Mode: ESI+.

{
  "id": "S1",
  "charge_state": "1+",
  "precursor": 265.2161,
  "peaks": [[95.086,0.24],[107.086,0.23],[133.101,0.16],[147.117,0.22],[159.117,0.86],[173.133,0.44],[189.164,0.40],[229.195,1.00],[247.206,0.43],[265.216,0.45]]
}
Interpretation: Ion formula C17H29O2+; adduct and structure open. Confidence 0.99. Eluted at 8.2 min.
Annotated peaks: 95.086 C7H11+; 107.086 C8H11+; 133.101 C10H13+; 147.117 C11H15+; 189.164 C14H21+; 229.195 C17H25+; 247.206 C17H27O+; 265.216 precursor

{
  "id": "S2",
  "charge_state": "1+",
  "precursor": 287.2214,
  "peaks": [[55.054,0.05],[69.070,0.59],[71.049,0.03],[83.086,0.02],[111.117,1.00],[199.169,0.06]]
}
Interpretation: 2,2,4-Trimethyl-1,3-pentadienol diisobutyrate, CC(C)C(=O)OCC(C)(C)C(OC(=O)C(C)C)C(C)C; C16H30O4, [M+H]+. No standard was run. Confidence 0.93. Eluted at 8.3 min.
Annotated peaks: 55.054 C4H7+; 69.070 C5H9+; 111.117 C8H15+; 199.169 C12H23O2+
Chance of each structure for C16H30O4 [M+H]+: 2,2,4-Trimethyl-1,3-pentadienol diisobutyrate, CC(C)C(=O)OCC(C)(C)C(OC(=O)C(C)C)C(C)C, p=93%; other, p=7%

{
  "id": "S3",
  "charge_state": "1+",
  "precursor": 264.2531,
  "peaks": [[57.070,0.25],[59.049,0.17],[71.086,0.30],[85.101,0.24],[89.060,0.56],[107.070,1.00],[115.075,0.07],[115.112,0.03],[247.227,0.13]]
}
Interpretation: Ion C14H34NO3+, likely [M+NH4]+ of C14H30O3; structure open. Confidence 0.95. Eluted at 8.3 min.
Annotated peaks: 57.070 C4H9+; 59.049 C3H7O+; 71.086 C5H11+; 85.101 C6H13+; 107.070 C4H11O3+; 115.075 C6H11O2+; 247.227 C14H31O3+
Chance of each structure for C14H30O3 [M+NH4]+: 2-(2-decoxyethoxy)ethanol, CCCCCCCCCCOCCOCCO, p=24%; 2-[2-(8-methylnonoxy)ethoxy]ethanol, CC(C)CCCCCCCOCCOCCO, p=8%; 2-[2-(7-methylnonoxy)ethoxy]ethanol, CCC(C)CCCCCCOCCOCCO, p=4%; other, p=64%

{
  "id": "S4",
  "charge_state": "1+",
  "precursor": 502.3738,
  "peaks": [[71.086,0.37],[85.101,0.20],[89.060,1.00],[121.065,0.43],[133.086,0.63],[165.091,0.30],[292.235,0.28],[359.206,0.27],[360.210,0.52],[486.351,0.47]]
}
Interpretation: Ion C27H52NO7+, likely [M+NH4]+ of C27H48O7; structure open. Confidence 0.99. Eluted at 8.4 min.
Annotated peaks: 71.086 C5H11+; 85.101 C6H13+; 121.065 C8H9O+; 165.091 C10H13O2+; 359.206 C18H31O7+
Chance of each structure for C27H48O7 [M+NH4]+: CCCCCCC(C)(C)c1ccc(OCCOCCOCCOCCOCCOCCO)cc1, p=8%; CCCCCCCCCc1ccc(OCCOCCOCCOCCOCCOCCO)cc1, p=6%; other, p=86%

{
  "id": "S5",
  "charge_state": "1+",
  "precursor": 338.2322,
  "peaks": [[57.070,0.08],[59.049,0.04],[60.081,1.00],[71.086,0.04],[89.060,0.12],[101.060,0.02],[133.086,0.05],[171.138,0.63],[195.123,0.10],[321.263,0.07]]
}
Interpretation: Ion formula probably C19H32NO4+. Confidence 0.81. Eluted at 8.1 min.
Annotated peaks: 57.070 C4H9+; 60.081 C3H10N+; 71.086 C5H11+; 171.138 C10H19O2+

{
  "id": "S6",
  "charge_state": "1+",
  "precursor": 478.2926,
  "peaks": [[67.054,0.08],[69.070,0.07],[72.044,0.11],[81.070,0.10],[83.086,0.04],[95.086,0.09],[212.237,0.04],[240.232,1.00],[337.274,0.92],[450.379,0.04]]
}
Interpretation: LPE 18:2, C23H44NO7P, [M+H]+; lysophosphatidylethanolamine by its class-specific fragments. Eluted at 8.2 min.
Annotated peaks: 67.054 C5H7+; 69.070 C5H9+; 72.044 C3H6NO+; 81.070 C6H9+; 83.086 C6H11+; 95.086 C7H11+; 240.232 C15H30NO+; 337.274 C21H37O3+

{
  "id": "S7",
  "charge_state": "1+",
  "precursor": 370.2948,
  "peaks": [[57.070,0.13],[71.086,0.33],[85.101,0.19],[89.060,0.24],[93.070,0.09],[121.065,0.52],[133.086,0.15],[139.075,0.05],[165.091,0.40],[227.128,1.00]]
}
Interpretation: Ion C21H40NO4+, likely [M+NH4]+ of C21H36O4; structure open. Likely class: Phenol ethers. Confidence 0.98. Eluted at 8.4 min.
Annotated peaks: 57.070 C4H9+; 71.086 C5H11+; 85.101 C6H13+; 93.070 C7H9+; 121.065 C8H9O+; 139.075 C8H11O2+; 165.091 C10H13O2+; 227.128 C12H19O4+
Chance of each structure for C21H36O4 [M+NH4]+: CCCCCCC(C)(C)c1ccc(OCCOCCOCCO)cc1, p=29%; other, p=71%

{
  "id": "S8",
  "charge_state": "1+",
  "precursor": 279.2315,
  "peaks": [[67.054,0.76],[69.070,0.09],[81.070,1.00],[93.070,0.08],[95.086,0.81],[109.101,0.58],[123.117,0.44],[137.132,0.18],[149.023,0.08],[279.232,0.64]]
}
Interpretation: Ion formula C18H31O2+; adduct and structure open. Confidence 1.00. Eluted at 8.1 min.
Annotated peaks: 67.054 C5H7+; 69.070 C5H9+; 81.070 C6H9+; 93.070 C7H9+; 95.086 C7H11+; 109.101 C8H13+; 123.117 C9H15+; 137.132 C10H17+; 279.232 precursor

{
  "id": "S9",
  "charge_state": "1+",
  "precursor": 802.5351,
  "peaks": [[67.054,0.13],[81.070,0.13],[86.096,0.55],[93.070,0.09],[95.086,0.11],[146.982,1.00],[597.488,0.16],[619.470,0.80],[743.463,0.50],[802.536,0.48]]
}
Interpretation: [M+Na]+ of PC 36:5, C44H78NO8P. Confidence 0.94. Eluted at 8.3 min.
Annotated peaks: 67.054 C5H7+; 81.070 C6H9+; 86.096 C5H12N+; 93.070 C7H9+; 95.086 C7H11+; 146.982 C2H5NaO4P+; 597.488 C39H65O4+; 743.463 C41H69NaO8P+; 802.536 precursor

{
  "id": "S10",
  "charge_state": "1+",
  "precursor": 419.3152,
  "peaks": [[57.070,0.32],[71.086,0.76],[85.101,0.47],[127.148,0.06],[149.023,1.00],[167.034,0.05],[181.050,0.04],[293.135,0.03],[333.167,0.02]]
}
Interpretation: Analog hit: a known compound | CC(CC(=O)OCC=CCO)C1CCC2C3CCC4CC(O)CCC4(C)C3CCC12C | [M+H]+ | delta -14.0157 | -CH2. So [M+H]+ of C26H42O4. Suggests one CH2 fewer (demethylated form or lower homolog). Treat the relationship as a lead only. Eluted at 8.4 min.
Annotated peaks: 57.070 C4H9+; 71.086 C5H11+; 85.101 C6H13+; 127.148 C9H19+; 149.023 C8H5O3+; 167.034 C8H7O4+

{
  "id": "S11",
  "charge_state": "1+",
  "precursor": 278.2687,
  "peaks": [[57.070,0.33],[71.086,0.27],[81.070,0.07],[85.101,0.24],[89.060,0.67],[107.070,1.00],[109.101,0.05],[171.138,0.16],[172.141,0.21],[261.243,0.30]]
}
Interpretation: Ion C15H36NO3+, likely [M+NH4]+ of C15H32O3; structure open. Confidence 0.92. Eluted at 8.4 min.
Annotated peaks: 57.070 C4H9+; 71.086 C5H11+; 81.070 C6H9+; 85.101 C6H13+; 107.070 C4H11O3+; 109.101 C8H13+; 261.243 C15H33O3+
Chance of each structure for C15H32O3 [M+NH4]+: 2-(2-undecoxyethoxy)ethanol, CCCCCCCCCCCOCCOCCO, p=40%; 2-[2-(9-methyldecoxy)ethoxy]ethanol, CC(C)CCCCCCCCOCCOCCO, p=5%; other, p=55%

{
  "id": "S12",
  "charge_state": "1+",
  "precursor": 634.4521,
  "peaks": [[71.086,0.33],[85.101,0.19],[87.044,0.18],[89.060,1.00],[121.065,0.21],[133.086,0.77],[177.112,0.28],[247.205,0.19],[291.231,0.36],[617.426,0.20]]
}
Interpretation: [M+NH4]+, C33H60O10, C(COCCOCCOCCOCCOCCOCCOCCOCCO)Oc1ccc(CCCCCCCCC)cc1, Nonoxynol-9 [level 2]. Eluted at 8.3 min.
Annotated peaks: 71.086 C5H11+; 85.101 C6H13+; 87.044 C4H7O2+; 89.060 C4H9O2+; 121.065 C8H9O+; 133.086 C6H13O3+; 177.112 C8H17O4+; 247.205 C17H27O+; 291.231 C19H31O2+; 617.426 C33H61O10+

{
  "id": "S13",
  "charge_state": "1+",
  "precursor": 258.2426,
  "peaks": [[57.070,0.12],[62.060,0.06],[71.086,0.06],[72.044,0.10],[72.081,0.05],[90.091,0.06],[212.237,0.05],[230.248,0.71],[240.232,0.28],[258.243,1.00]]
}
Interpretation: Ion C15H32NO2+, likely [M+H]+ of C15H31NO2; structure open. Confidence 0.93. Eluted at 8.2 min.
Annotated peaks: 57.070 C4H9+; 62.060 C2H8NO+; 71.086 C5H11+; 72.044 C3H6NO+; 72.081 C4H10N+; 90.091 C4H12NO+; 212.237 C14H30N+; 230.248 C14H32NO+; 240.232 C15H30NO+; 258.243 precursor
Chance of each structure for C15H31NO2 [M+H]+: CCCCCCCCCCCCN(C=O)CCO (in silico), p=20%; other, p=80%

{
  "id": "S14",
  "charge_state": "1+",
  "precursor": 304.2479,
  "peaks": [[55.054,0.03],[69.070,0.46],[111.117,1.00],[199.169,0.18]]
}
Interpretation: Ion formula C16H34NO4+; adduct and structure open. Confidence 1.00. Eluted at 8.3 min.
Annotated peaks: 69.070 C5H9+; 111.117 C8H15+; 199.169 C12H23O2+

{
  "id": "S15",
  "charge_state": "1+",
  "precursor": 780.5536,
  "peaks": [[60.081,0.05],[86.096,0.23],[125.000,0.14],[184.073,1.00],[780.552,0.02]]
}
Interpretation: Lipid: PC 36:5 (C44H78NO8P, [M+H]+). Eluted at 8.3 min.
Annotated peaks: 60.081 C3H10N+; 86.096 C5H12N+; 125.000 C2H6O4P+; 184.073 C5H15NO4P+; 780.552 precursor

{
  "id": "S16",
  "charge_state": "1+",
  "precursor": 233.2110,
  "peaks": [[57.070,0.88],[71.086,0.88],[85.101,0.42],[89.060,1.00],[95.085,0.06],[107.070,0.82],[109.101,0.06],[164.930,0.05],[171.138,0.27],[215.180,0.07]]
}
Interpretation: Ion C13H29O3+, likely [M+H]+ of C13H28O3; structure open. Confidence 0.94. Eluted at 8.2 min.
Annotated peaks: 57.070 C4H9+; 71.086 C5H11+; 85.101 C6H13+; 95.085 C7H11+; 107.070 C4H11O3+; 109.101 C8H13+; 171.138 C10H19O2+
Chance of each structure for C13H28O3 [M+H]+: 2-(2-nonoxyethoxy)ethanol, CCCCCCCCCOCCOCCO, p=33%; 2-[2-(7-methyloctoxy)ethoxy]ethanol, CC(C)CCCCCCOCCOCCO, p=3%; other, p=64%

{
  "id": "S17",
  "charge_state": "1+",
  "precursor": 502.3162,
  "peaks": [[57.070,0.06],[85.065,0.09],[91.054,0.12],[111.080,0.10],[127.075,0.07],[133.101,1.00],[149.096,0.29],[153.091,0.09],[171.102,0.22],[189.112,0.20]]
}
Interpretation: [M+NH4]+ of C29H40O6; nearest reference CCCc1ccc(C2OC(C(O)CO)C3OC(c4ccc(CCC)cc4)OC(CCC)C3O2)cc1, or a close isomer. Eluted at 8.2 min.
Annotated peaks: 85.065 C5H9O+; 91.054 C7H7+; 133.101 C10H13+; 149.096 C10H13O+; 153.091 C9H13O2+; 171.102 C9H15O3+; 189.112 C9H17O4+

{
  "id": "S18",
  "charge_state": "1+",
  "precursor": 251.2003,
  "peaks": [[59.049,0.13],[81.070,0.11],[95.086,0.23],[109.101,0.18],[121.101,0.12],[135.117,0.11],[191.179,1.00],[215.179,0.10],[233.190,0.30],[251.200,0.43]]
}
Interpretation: C16H26O2, seen as [M+H]+. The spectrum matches Sclareolide, CC1(C)CCCC2(C)C1CCC1(C)OC(=O)CC12 (MSI level 2). Eluted at 8.3 min.
Annotated peaks: 81.070 C6H9+; 95.086 C7H11+; 109.101 C8H13+; 121.101 C9H13+; 135.117 C10H15+; 191.179 C14H23+; 215.179 C16H23+; 233.190 C16H25O+; 251.200 precursor

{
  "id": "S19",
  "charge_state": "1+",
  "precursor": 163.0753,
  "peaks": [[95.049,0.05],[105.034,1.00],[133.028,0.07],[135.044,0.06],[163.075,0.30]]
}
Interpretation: Ion formula C10H11O2+; adduct and structure open. Confidence 1.00. Eluted at 8.1 min.
Annotated peaks: 95.049 C6H7O+; 105.034 C7H5O+; 133.028 C8H5O2+; 135.044 C8H7O2+; 163.075 precursor

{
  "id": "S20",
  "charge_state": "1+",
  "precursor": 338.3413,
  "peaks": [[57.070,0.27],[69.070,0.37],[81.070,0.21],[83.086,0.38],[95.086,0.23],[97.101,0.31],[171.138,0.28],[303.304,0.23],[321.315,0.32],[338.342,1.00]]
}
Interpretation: Lipid FA 22:1 amide (C22H43NO, [M+H]+), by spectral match. The chain is known only by its carbons and double bonds. Eluted at 8.3 min.
Annotated peaks: 57.070 C4H9+; 69.070 C5H9+; 81.070 C6H9+; 83.086 C6H11+; 95.086 C7H11+; 97.101 C7H13+; 303.304 C22H39+; 321.315 C22H41O+; 338.342 precursor

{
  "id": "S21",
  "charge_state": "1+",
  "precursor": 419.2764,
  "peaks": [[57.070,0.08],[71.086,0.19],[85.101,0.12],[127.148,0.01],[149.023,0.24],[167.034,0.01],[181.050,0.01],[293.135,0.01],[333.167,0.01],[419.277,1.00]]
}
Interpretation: Ion C23H40NaO5+, likely [M+Na]+ of C23H40O5; structure open. Another ion of the same compound would help confirm this. Confidence 0.93. Eluted at 8.4 min.
Annotated peaks: 57.070 C4H9+; 71.086 C5H11+; 85.101 C6H13+; 127.148 C9H19+; 149.023 C8H5O3+; 167.034 C8H7O4+; 293.135 C14H22NaO5+; 419.277 precursor

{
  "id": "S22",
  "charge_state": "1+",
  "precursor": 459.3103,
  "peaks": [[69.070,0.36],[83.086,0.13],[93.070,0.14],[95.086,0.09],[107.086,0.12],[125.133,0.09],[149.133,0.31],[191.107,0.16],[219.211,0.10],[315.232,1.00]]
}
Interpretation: Ion formula C28H43O5+; adduct and structure open. Likely class: Prenol lipids. Confidence 0.98. Eluted at 8.5 min.
Annotated peaks: 69.070 C5H9+; 83.086 C6H11+; 93.070 C7H9+; 95.086 C7H11+; 107.086 C8H11+; 125.133 C9H17+; 149.133 C11H17+; 191.107 C12H15O2+; 219.211 C16H27+; 315.232 C21H31O2+

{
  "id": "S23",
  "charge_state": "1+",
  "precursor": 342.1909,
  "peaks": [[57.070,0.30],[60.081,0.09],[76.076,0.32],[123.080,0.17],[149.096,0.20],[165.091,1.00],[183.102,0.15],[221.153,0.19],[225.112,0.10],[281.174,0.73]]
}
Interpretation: Ion formula C17H28NO6+; adduct and structure open. Confidence 0.99. Eluted at 8.2 min.
Annotated peaks: 57.070 C4H9+; 123.080 C8H11O+; 149.096 C10H13O+; 165.091 C10H13O2+; 183.102 C10H15O3+; 221.153 C14H21O2+; 225.112 C12H17O4+; 281.174 C16H25O4+

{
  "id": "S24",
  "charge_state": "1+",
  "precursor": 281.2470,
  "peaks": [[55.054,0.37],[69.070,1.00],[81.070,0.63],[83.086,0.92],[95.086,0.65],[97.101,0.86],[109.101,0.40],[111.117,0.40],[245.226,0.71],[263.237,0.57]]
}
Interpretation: Ion formula C18H33O2+; adduct and structure open. Confidence 1.00. Eluted at 8.1 min.
Annotated peaks: 55.054 C4H7+; 69.070 C5H9+; 81.070 C6H9+; 83.086 C6H11+; 95.086 C7H11+; 97.101 C7H13+; 109.101 C8H13+; 111.117 C8H15+; 245.226 C18H29+; 263.237 C18H31O+

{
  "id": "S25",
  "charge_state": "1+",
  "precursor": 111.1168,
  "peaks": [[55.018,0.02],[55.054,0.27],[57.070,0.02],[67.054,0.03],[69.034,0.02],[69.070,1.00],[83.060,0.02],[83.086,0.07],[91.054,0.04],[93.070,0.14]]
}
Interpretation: Ion formula C8H15+; adduct and structure open. May be an in-source fragment. Confidence 1.00. Eluted at 8.3 min.
Annotated peaks: 55.054 C4H7+; 69.070 C5H9+; 83.086 C6H11+

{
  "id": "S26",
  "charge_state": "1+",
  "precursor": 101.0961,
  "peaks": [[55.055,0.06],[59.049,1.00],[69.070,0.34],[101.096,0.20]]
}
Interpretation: Ion formula C6H13O+; adduct and structure open. Confidence 1.00. Eluted at 8.2 min.
Annotated peaks: 55.055 C4H7+; 59.049 C3H7O+; 69.070 C5H9+; 101.096 precursor

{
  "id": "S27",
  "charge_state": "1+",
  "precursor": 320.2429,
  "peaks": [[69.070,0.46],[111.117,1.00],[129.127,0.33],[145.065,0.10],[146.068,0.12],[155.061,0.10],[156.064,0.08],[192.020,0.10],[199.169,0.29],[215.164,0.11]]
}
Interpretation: Ion C16H34NO5+, likely [M+NH4]+ of C16H30O5; structure open. Confidence 0.93. Eluted at 8.0 min.
Annotated peaks: 69.070 C5H9+; 111.117 C8H15+; 129.127 C8H17O+; 145.065 C10H9O+; 199.169 C12H23O2+; 215.164 C12H23O3+

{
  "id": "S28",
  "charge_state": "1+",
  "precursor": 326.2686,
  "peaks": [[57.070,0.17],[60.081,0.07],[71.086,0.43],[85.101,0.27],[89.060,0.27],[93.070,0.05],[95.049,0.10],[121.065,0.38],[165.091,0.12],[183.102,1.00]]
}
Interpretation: Ion formula C19H36NO3+; adduct and structure open. Confidence 1.00. Eluted at 8.4 min.
Annotated peaks: 57.070 C4H9+; 71.086 C5H11+; 85.101 C6H13+; 93.070 C7H9+; 95.049 C6H7O+; 121.065 C8H9O+; 165.091 C10H13O2+; 183.102 C10H15O3+

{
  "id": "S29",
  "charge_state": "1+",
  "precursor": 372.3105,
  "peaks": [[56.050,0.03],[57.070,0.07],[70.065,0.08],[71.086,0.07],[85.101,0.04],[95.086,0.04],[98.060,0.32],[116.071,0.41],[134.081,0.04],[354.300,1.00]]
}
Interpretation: Level 3: related to the [M+H]+ ion of 3-hydroxyhexadecanoyl proline, CCCCCCCCCCCCCC(O)CC(=O)N1CCCC1C(=O)O, with +H2 (+2.0157 Da). Formula C21H41NO4, [M+H]+. The scaffold is a hypothesis. Eluted at 8.5 min.
Annotated peaks: 57.070 C4H9+; 70.065 C4H8N+; 71.086 C5H11+; 85.101 C6H13+; 95.086 C7H11+; 116.071 C5H10NO2+; 354.300 C21H40NO3+

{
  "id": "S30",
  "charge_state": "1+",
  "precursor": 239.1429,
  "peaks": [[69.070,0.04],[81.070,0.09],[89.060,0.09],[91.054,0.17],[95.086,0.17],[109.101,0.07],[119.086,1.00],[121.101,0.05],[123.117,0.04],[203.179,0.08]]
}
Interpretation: Ion formula C17H19O+; adduct and structure open. Confidence 0.99. Eluted at 8.1 min.
Annotated peaks: 69.070 C5H9+; 81.070 C6H9+; 91.054 C7H7+; 95.086 C7H11+; 109.101 C8H13+; 119.086 C9H11+; 121.101 C9H13+; 123.117 C9H15+

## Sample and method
Instrument: Q Exactive HF
Run type: pooled QC
Method: reverse phase, positive mode, data dependent acquisition, Q Exactive HF
Project: Komagataella phaffii metabolites RP MeOH
Accession: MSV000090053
